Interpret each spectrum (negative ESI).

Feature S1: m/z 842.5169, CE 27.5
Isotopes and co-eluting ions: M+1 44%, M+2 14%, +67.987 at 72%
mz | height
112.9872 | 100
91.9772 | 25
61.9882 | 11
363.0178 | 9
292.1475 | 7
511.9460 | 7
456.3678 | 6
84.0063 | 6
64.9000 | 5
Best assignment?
Composition C42H78NNaO12P-; not identified further. This ion alone may not settle the call. Elutes at 450 s.
Assigned peaks: m/z 84.0063 CH3NNaO2-

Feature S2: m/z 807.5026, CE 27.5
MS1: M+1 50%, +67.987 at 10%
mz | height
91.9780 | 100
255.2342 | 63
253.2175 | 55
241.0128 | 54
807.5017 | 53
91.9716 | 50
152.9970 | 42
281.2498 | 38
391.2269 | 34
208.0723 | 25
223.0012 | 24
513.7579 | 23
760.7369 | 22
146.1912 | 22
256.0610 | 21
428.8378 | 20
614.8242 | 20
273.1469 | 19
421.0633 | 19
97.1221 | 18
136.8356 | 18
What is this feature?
Lipid: PI 16:0_16:1 (C41H77O13P, [M-H]-). Double-bond positions are not determined. Elutes at 467 s.
Assigned peaks: m/z 152.9970 C3H6O5P-; m/z 223.0012 C6H8O7P-; m/z 241.0128 C6H10O8P-; m/z 253.2175 C16H29O2-; m/z 255.2342 C16H31O2-; m/z 273.1469 C10H26O6P-; m/z 281.2498 C18H33O2-; m/z 807.5017 C41H76O13P- precursor

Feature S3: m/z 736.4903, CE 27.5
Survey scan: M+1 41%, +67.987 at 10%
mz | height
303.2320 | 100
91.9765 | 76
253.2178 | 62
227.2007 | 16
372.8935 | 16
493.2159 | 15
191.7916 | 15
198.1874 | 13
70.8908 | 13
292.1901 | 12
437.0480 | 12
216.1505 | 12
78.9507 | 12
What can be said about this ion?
C41H71NO8P-; most likely C41H72NO8P as [M-H]-. No structure assigned. Likely class: Glycerophospholipids. Elutes at 467 s.
Assigned peaks: m/z 198.1874 C12H24NO-; m/z 227.2007 C14H27O2-; m/z 253.2178 C16H29O2-; m/z 303.2320 C20H31O2-

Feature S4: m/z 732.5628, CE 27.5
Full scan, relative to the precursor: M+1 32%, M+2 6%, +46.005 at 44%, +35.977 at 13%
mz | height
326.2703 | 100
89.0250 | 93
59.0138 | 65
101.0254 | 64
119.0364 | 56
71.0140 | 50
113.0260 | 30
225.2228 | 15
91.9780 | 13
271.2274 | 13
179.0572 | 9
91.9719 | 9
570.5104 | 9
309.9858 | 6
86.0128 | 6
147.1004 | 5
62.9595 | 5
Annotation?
Lipid HexCer 34:0;O4 (C40H79NO10, [M-H]-); chains and positions are not fixed. Elutes at 472 s.
Assigned peaks: m/z 59.0138 C2H3O2-; m/z 71.0140 C3H3O2-; m/z 89.0250 C3H5O3-; m/z 101.0254 C4H5O3-; m/z 113.0260 C5H5O3-; m/z 119.0364 C4H7O4-; m/z 179.0572 C6H11O6-; m/z 225.2228 C15H29O-; m/z 271.2274 C16H31O3-; m/z 326.2703 C19H36NO3-; m/z 570.5104 C34H68NO5-

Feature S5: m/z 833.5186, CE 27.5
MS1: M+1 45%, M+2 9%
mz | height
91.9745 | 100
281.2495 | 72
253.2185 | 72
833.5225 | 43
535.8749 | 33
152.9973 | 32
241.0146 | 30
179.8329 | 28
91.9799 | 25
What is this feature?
[M-H]- of PI 16:1_18:1, C43H79O13P (rule-based lipid annotation). Elutes at 473 s.
Assigned peaks: m/z 152.9973 C3H6O5P-; m/z 253.2185 C16H29O2-; m/z 281.2495 C18H33O2-; m/z 833.5225 C43H78O13P- precursor

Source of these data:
Acquired on: Thermo Q Exactive Orbitrap
Study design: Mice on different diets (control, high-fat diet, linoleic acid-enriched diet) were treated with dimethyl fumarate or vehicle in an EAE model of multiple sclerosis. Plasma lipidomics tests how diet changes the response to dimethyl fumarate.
Sample metadata: run type: pooled QC; material: Blood (plasma); chromatography: Reversed phase; Thermo Acclaim C30 (150 x 2.1mm,3um)
Dataset: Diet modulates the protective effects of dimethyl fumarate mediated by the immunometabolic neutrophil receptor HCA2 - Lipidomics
